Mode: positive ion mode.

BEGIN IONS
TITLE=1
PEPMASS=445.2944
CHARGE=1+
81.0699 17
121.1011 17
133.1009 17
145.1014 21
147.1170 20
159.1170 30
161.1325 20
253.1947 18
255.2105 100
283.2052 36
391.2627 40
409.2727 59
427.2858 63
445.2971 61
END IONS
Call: The ion is C27H41O5+. Elutes at 12.6 min.
Peak formulas, by exact mass: 445.2971: precursor | 427.2858: C27H39O4+ (loss of H2O) | 409.2727: C27H37O3+ (loss of 2 H2O) | 391.2627: C27H35O2+ (loss of 3 H2O) | 283.2052: C20H27O+ (loss of C7H14O4) | 255.2105: C19H27+ (loss of C8H14O5) | 253.1947: C19H25+ (loss of C8H16O5) | 161.1325: C12H17+ | 159.1170: C12H15+ | 147.1170: C11H15+ | 145.1014: C11H13+ | 133.1009: C10H13+ | 121.1011: C9H13+ | 81.0699: C6H9+

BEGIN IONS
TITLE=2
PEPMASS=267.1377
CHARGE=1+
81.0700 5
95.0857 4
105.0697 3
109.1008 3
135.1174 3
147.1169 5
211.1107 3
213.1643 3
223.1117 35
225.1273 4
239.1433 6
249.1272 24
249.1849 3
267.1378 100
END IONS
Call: The ion is C18H19O2+. Elutes at 12.6 min.
Peak formulas, by exact mass: 267.1378: precursor | 249.1272: C18H17O+ (loss of H2O) | 239.1433: C17H19O+ (loss of CO) | 225.1273: C16H17O+ (loss of C2H2O) | 223.1117: C16H15O+ (loss of C2H4O) | 211.1107: C15H15O+ (loss of C3H4O) | 147.1169: C11H15+ (loss of C7H4O2) | 135.1174: C10H15+ (loss of C8H4O2) | 109.1008: C8H13+ (loss of C10H6O2) | 105.0697: C8H9+ (loss of C10H10O2) | 95.0857: C7H11+ (loss of C11H8O2) | 81.0700: C6H9+ (loss of C12H10O2)

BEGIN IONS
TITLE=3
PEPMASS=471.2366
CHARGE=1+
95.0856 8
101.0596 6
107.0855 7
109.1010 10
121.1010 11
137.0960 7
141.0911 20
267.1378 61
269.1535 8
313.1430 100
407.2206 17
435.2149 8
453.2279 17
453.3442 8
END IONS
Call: The ion is C27H35O7+. Elutes at 12.6 min.
Peak formulas, by exact mass: 453.2279: C27H33O6+ (loss of H2O) | 435.2149: C27H31O5+ (loss of 2 H2O) | 407.2206: C26H31O4+ (loss of CH2O2 + H2O) | 313.1430: C19H21O4+ (loss of C8H14O3) | 269.1535: C18H21O2+ | 267.1378: C18H19O2+ | 141.0911: C8H13O2+ | 137.0960: C9H13O+ | 121.1010: C9H13+ | 109.1010: C8H13+ | 107.0855: C8H11+ | 101.0596: C5H9O2+ | 95.0856: C7H11+

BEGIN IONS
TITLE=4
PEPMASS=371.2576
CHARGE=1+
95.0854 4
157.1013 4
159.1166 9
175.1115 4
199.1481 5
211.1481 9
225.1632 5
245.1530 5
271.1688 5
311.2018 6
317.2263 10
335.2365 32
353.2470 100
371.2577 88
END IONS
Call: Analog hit: 12-Ketolithocholic acid | CC(CCC(=O)O)C1CCC2C3CCC4CC(O)CCC4(C)C3CC(=O)C12C | [M+H-H2O]+ | delta -2.0157 | -H2. Ion formula C24H35O3+. The link is tentative. Elutes at 12.7 min.
Peak formulas, by exact mass: 371.2577: precursor | 353.2470: C24H33O2+ (loss of H2O) | 335.2365: C24H31O+ (loss of 2 H2O) | 317.2263: C24H29+ (loss of 3 H2O) | 271.1688: C18H23O2+ (loss of C6H12O) | 245.1530: C16H21O2+ (loss of C8H14O) | 225.1632: C17H21+ (loss of C7H14O3) | 211.1481: C16H19+ (loss of C8H16O3) | 199.1481: C15H19+ (loss of C9H16O3) | 159.1166: C12H15+ | 157.1013: C12H13+ | 95.0854: C7H11+

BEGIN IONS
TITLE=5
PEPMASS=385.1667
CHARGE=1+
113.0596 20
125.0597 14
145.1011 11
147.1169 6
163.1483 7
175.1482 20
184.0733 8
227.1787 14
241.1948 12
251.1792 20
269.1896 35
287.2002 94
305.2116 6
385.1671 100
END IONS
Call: Likely formula C19H28O6S ([M+H]+, ion C19H29O6S+). Elutes at 12.7 min.
Peak formulas, by exact mass: 385.1671: precursor | 305.2116: C19H29O3+ (loss of SO3) | 287.2002: C19H27O2+ (loss of H2O4S) | 241.1948: C18H25+ (loss of CH4O6S) | 227.1787: C17H23+ (loss of C2H6O6S) | 175.1482: C13H19+ | 163.1483: C12H19+ | 147.1169: C11H15+ | 145.1011: C11H13+ | 125.0597: C7H9O2+ | 113.0596: C6H9O2+

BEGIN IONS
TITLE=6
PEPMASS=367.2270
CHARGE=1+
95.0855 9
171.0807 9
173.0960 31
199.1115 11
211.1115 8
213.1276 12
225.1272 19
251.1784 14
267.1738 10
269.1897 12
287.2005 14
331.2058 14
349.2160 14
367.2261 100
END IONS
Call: Best ion formula, uncertain: C24H31O3+. Class: Steroids and steroid derivatives. Elutes at 12.7 min.
Peak formulas, by exact mass: 367.2261: precursor | 349.2160: C24H29O2+ (loss of H2O) | 331.2058: C24H27O+ (loss of 2 H2O) | 287.2005: C19H27O2+ (loss of C5H4O) | 269.1897: C19H25O+ (loss of C5H6O2) | 267.1738: C19H23O+ (loss of C5H8O2) | 251.1784: C19H23+ (loss of C5H8O3) | 225.1272: C16H17O+ (loss of C8H14O2) | 213.1276: C15H17O+ (loss of C9H14O2) | 211.1115: C15H15O+ (loss of C9H16O2) | 199.1115: C14H15O+ (loss of C10H16O2) | 173.0960: C12H13O+ (loss of C12H18O2) | 171.0807: C12H11O+ (loss of C12H20O2) | 95.0855: C7H11+

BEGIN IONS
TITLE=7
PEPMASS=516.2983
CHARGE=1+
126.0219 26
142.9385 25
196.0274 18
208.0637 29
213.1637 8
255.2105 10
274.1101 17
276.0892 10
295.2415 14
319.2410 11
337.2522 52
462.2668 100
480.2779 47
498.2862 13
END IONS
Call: Likely formula C26H45NO7S ([M+H]+, ion C26H46NO7S+). Elutes at 12.7 min.
Peak formulas, by exact mass: 498.2862: C26H44NO6S+ (loss of H2O) | 480.2779: C26H42NO5S+ (loss of 2 H2O) | 462.2668: C26H40NO4S+ (loss of 3 H2O) | 337.2522: C24H33O+ (loss of C2H13NO6S) | 319.2410: C24H31+ (loss of C2H15NO7S) | 276.0892: C11H18NO5S+ | 274.1101: C12H20NO4S+ | 255.2105: C19H27+ | 213.1637: C16H21+ | 208.0637: C7H14NO4S+ | 196.0274: C5H10NO5S+ | 126.0219: C2H8NO3S+
Structure candidates for C26H45NO7S [M+H]+, most likely first: CC(C(O)CC(=O)NCCS(=O)(=O)O)C1CCC2C3C(O)CC4CC(O)CCC4(C)C3CCC12C (in silico) (0.10) | none of these (0.90)

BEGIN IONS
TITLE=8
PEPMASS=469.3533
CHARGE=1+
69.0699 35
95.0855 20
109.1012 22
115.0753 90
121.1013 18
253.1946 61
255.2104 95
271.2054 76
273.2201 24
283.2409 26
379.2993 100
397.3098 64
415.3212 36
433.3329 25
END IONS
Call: Likely formula C27H48O6 ([M+H]+, ion C27H49O6+). Elutes at 12.7 min.
Peak formulas, by exact mass: 433.3329: C27H45O4+ (loss of 2 H2O) | 415.3212: C27H43O3+ (loss of 3 H2O) | 397.3098: C27H41O2+ (loss of H8O4) | 379.2993: C27H39O+ (loss of H10O5) | 255.2104: C19H27+ | 253.1946: C19H25+ | 121.1013: C9H13+ | 115.0753: C6H11O2+ | 109.1012: C8H13+ | 95.0855: C7H11+ | 69.0699: C5H9+

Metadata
Organism: Homo sapiens
Material: meconium
Method: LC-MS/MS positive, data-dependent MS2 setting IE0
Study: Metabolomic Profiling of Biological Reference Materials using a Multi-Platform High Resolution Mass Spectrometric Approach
